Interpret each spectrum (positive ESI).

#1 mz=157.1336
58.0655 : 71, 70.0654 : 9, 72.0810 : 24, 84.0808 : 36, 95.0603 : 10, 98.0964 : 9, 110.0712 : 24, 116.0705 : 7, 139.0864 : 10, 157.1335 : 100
Ion formula C8H17N2O+; adduct and structure open. Retention time: 0.3 min.
Peak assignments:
- 58.0655 C3H8N+ (loss of C5H9NO)
- 70.0654 C4H8N+ (loss of C4H9NO)
- 72.0810 C4H10N+ (loss of C4H7NO)
- 84.0808 C5H10N+ (loss of C3H7NO)
- 95.0603 C5H7N2+ (loss of C3H10O)
- 98.0964 C6H12N+ (loss of C2H5NO)
- 157.1335 precursor

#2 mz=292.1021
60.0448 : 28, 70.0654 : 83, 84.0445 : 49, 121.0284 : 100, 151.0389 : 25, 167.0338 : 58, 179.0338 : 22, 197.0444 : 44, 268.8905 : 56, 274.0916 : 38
Ion formula C11H18NO8+; adduct and structure open. Retention time: 0.3 min.
Peak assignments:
- 60.0448 C2H6NO+
- 70.0654 C4H8N+
- 84.0445 C4H6NO+
- 121.0284 C7H5O2+ (loss of C4H13NO6)
- 151.0389 C8H7O3+ (loss of C3H11NO5)
- 167.0338 C8H7O4+ (loss of C3H11NO4)
- 179.0338 C9H7O4+ (loss of C2H11NO4)
- 197.0444 C9H9O5+ (loss of C2H9NO3)
- 274.0916 C11H16NO7+ (loss of H2O)

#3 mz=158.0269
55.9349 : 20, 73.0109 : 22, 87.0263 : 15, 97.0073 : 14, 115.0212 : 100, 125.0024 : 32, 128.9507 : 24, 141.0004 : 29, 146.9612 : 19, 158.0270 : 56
Ion formula C6H8NO2S+; adduct and structure open. Retention time: 0.4 min.
Peak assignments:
- 73.0109 C3H5S+ (loss of C3H3NO2)
- 87.0263 C4H7S+ (loss of C2HNO2)
- 115.0212 C5H7OS+ (loss of HNCO)
- 141.0004 C6H5O2S+ (loss of NH3)
- 158.0270 precursor

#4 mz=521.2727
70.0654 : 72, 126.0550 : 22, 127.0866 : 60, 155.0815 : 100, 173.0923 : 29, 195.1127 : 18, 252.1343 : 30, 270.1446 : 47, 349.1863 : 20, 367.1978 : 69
Ion C24H37N6O7+, likely [M+H]+ of C24H36N6O7; structure open. Class: Polypeptides. Retention time: 0.5 min.
Peak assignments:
- 70.0654 C4H8N+
- 126.0550 C6H8NO2+
- 127.0866 C6H11N2O+
- 155.0815 C7H11N2O2+
- 173.0923 C7H13N2O3+
- 195.1127 C10H15N2O2+
- 252.1343 C12H18N3O3+
- 270.1446 C12H20N3O4+
- 349.1863 C17H25N4O4+ (loss of C7H12N2O3)
- 367.1978 C17H27N4O5+ (loss of C7H10N2O2)
Candidates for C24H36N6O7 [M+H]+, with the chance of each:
- NCC(=O)N1CCCC1C(=O)N1CCCC1C(=O)N1CCCC1C(=O)N1CCCC1C(=O)NCC(=O)O (in silico): 0.19
- O=C(NCC(=O)N1CCCC1C(=O)N1CCCC1C(=O)NCC(=O)N1CCCC1C(=O)O)C1CCCN1: 0.11
- something else: 0.70

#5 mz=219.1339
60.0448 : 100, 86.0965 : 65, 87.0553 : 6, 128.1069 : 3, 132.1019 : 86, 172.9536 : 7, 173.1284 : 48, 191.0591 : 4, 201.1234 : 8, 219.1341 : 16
Serylleucine, C9H18N2O4, [M+H]+, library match (level 2). SMILES CC(C)CC(NC(=O)C(N)CO)C(=O)O A positional isomer or stereoisomer could give the same spectrum. Retention time: 0.5 min.
Peak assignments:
- 60.0448 C2H6NO+ (loss of C7H13NO3)
- 86.0965 C5H12N+ (loss of C4H7NO4)
- 87.0553 C3H7N2O+ (loss of C6H12O3)
- 128.1069 C7H14NO+ (loss of C2H5NO3)
- 132.1019 C6H14NO2+ (loss of C3H5NO2)
- 173.1284 C8H17N2O2+ (loss of CH2O2)
- 201.1234 C9H17N2O3+ (loss of H2O)
- 219.1341 precursor

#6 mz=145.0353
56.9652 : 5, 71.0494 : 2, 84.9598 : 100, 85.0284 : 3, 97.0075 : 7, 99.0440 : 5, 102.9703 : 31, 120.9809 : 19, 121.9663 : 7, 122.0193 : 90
No confident match or formula. Retention time: 0.8 min.

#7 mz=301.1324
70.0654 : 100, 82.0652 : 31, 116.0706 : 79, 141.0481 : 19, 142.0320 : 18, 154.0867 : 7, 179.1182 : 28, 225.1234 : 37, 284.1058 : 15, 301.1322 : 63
Formula C12H20N4O3S ([M+H]+), rings plus double bonds: 5. No structure assigned. Retention time: 1.1 min.
Peak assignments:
- 70.0654 C4H8N+
- 82.0652 C5H8N+
- 116.0706 C5H10NO2+ (loss of C7H11N3OS)
- 141.0481 C6H9N2S+ (loss of C6H12N2O3)
- 142.0320 C6H8NOS+ (loss of C6H13N3O2)
- 154.0867 C8H12NO2+ (loss of C4H9N3OS)
- 179.1182 C10H15N2O+ (loss of C2H6N2O2S)
- 225.1234 C11H17N2O3+ (loss of CH4N2S)
- 284.1058 C12H18N3O3S+ (loss of NH3)
- 301.1322 precursor

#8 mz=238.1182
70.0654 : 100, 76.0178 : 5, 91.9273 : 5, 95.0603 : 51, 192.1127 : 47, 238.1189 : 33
Ion C11H16N3O3+, likely [M+H]+ of C11H15N3O3; structure open. Class: Carboxylic acids and derivatives. Retention time: 1.2 min.
Peak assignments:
- 70.0654 C4H8N+ (loss of C7H8N2O3)
- 95.0603 C5H7N2+ (loss of C6H9NO3)
- 192.1127 C10H14N3O+ (loss of CH2O2)
- 238.1189 precursor

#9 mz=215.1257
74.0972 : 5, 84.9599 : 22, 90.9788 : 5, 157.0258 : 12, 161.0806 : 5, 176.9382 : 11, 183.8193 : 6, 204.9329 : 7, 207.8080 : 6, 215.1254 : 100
Unassigned. Retention time: 1.7 min.

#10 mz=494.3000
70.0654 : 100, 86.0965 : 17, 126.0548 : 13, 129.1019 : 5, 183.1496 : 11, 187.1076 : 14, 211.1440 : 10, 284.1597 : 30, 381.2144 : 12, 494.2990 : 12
Ion C24H40N5O6+, likely [M+H]+ of C24H39N5O6; structure open. Class: Polypeptides. Retention time: 2.1 min.
Peak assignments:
- 70.0654 C4H8N+
- 86.0965 C5H12N+
- 126.0548 C6H8NO2+
- 129.1019 C6H13N2O+
- 183.1496 C10H19N2O+
- 187.1076 C8H15N2O3+
- 211.1440 C11H19N2O2+
- 284.1597 C13H22N3O4+
- 494.2990 precursor

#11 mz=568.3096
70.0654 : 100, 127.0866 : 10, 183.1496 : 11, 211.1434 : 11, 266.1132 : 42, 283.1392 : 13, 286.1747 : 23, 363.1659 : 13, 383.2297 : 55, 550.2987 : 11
Ion C25H42N7O8+, likely [M+H]+ of C25H41N7O8; structure open. Class: Polypeptides. Retention time: 2.1 min.
Peak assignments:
- 70.0654 C4H8N+
- 127.0866 C6H11N2O+
- 183.1496 C10H19N2O+
- 211.1434 C11H19N2O2+
- 266.1132 C12H16N3O4+
- 286.1747 C11H22N6O3+•
- 363.1659 C17H23N4O5+
- 383.2297 C18H31N4O5+ (loss of C7H11N3O3)
- 550.2987 C25H40N7O7+ (loss of H2O)

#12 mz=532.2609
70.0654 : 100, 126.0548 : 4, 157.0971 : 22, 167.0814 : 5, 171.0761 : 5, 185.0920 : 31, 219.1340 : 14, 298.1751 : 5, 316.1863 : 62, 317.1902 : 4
Ion C22H38N5O10+, likely [M+H]+ of C22H37N5O10; structure open. Retention time: 2.1 min.
Peak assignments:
- 70.0654 C4H8N+
- 126.0548 C6H8NO2+
- 157.0971 C7H13N2O2+
- 167.0814 C8H11N2O2+
- 171.0761 C7H11N2O3+
- 185.0920 C8H13N2O3+
- 219.1340 C9H19N2O4+
- 298.1751 C14H24N3O4+
- 316.1863 C14H26N3O5+

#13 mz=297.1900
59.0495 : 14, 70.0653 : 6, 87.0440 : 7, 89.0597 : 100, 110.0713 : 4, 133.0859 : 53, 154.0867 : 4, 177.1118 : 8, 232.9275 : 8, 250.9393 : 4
Ion C13H29O7+, likely [M+H]+ of C13H28O7; structure open. Class: Organooxygen compounds. Retention time: 2.3 min.
Peak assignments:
- 59.0495 C3H7O+
- 87.0440 C4H7O2+
- 89.0597 C4H9O2+
- 133.0859 C6H13O3+ (loss of C7H16O4)
- 177.1118 C8H17O4+ (loss of C5H12O3)
Candidates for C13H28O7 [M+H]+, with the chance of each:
- hexaethylene glycol monomethyl ether, COCCOCCOCCOCCOCCOCCO: 0.19
- CC(CO)OCCOCCOCCOCCOCCO (in silico): 0.11
- OCCCOCCOCCOCCOCCOCCO: 0.10
- CC(O)COCCOCCOCCOCCOCCO: 0.09
- something else: 0.51

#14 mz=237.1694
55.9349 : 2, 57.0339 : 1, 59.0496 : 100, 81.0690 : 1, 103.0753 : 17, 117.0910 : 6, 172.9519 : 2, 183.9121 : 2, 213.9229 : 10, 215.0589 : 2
Ion C11H25O5+, likely [M+H]+ of C11H24O5; structure open. Class: Organooxygen compounds. Retention time: 2.5 min.
Peak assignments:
- 59.0496 C3H7O+ (loss of C8H18O4)
- 103.0753 C5H11O2+ (loss of C6H14O3)
- 117.0910 C6H13O2+ (loss of C5H12O3)

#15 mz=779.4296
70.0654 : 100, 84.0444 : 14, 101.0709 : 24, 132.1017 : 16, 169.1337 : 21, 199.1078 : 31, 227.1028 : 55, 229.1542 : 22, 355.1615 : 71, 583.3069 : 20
Ion C36H59N8O11+, likely [M+H]+ of C36H58N8O11; structure open. Retention time: 2.7 min.
Peak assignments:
- 70.0654 C4H8N+
- 84.0444 C4H6NO+
- 101.0709 C4H9N2O+
- 132.1017 C6H14NO2+
- 169.1337 C9H17N2O+
- 199.1078 C9H15N2O3+
- 227.1028 C10H15N2O4+
- 229.1542 C11H21N2O3+

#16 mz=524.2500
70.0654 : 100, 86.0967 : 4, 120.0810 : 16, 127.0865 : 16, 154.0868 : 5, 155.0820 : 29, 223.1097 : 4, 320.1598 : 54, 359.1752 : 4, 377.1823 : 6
Ion C27H34N5O6+, likely [M+H]+ of C27H33N5O6; structure open. Class: Polypeptides. Retention time: 3.1 min.
Peak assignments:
- 70.0654 C4H8N+
- 120.0810 C8H10N+
- 127.0865 C6H11N2O+
- 154.0868 C8H12NO2+
- 155.0820 C7H11N2O2+
- 320.1598 C16H22N3O4+
- 377.1823 C18H25N4O5+ (loss of C9H9NO)
Candidates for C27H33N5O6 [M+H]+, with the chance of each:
- NCC(=O)NC(Cc1ccccc1)C(=O)N1CCCC1C(=O)NCC(=O)NC(Cc1ccccc1)C(=O)O (in silico): 0.21
- something else: 0.79

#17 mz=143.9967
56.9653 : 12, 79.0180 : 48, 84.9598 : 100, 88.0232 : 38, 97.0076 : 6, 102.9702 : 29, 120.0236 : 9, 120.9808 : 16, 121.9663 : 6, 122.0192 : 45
Unassigned. Retention time: 3.2 min.

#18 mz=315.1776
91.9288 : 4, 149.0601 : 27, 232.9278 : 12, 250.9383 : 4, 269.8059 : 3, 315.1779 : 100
Ion formula C14H28NaO6+; adduct and structure open. Another ion of the same compound would help confirm this. Retention time: 3.7 min.
Peak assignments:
- 149.0601 C9H9O2+ (loss of C5H19NaO4)
- 315.1779 precursor

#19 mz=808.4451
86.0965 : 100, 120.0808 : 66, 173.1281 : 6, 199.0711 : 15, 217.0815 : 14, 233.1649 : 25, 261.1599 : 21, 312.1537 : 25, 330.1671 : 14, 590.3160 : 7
Ion C38H62N7O12+, likely [M+H]+ of C38H61N7O12; structure open. Class: Polypeptides. Retention time: 3.7 min.
Peak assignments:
- 86.0965 C5H12N+
- 120.0808 C8H10N+
- 173.1281 C8H17N2O2+
- 199.0711 C8H11N2O4+
- 217.0815 C8H13N2O5+
- 233.1649 C14H21N2O+
- 261.1599 C15H21N2O2+

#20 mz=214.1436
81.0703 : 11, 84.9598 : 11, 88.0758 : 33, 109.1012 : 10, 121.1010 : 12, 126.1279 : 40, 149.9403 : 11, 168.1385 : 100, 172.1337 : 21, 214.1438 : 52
Ion C11H20NO3+, likely [M+H]+ of C11H19NO3; structure open. Class: Carboxylic acids and derivatives. Retention time: 3.8 min.
Peak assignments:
- 81.0703 C6H9+ (loss of C5H11NO3)
- 88.0758 C4H10NO+ (loss of C7H10O2)
- 109.1012 C8H13+ (loss of C3H7NO3)
- 121.1010 C9H13+ (loss of C2H7NO3)
- 126.1279 C8H16N+ (loss of C3H4O3)
- 168.1385 C10H18NO+ (loss of CH2O2)
- 172.1337 C9H18NO2+ (loss of C2H2O)
- 214.1438 precursor
Candidates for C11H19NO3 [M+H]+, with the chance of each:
- 4-methyl-2-[[(Z)-4-oxopent-2-en-2-yl]amino]pentanoic acid, CC(=O)C=C(C)NC(CC(C)C)C(=O)O: 0.28
- CCC(C)C(NC(C)=CC(C)=O)C(=O)O (in silico): 0.03
- something else: 0.69

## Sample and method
Organism: Homo sapiens
Acquired on: Q Exactive
Preparation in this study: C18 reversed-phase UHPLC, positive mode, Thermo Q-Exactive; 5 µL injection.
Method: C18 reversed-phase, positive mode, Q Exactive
Time: 19:00
Dataset: SEED - - part 1 Jan 2018
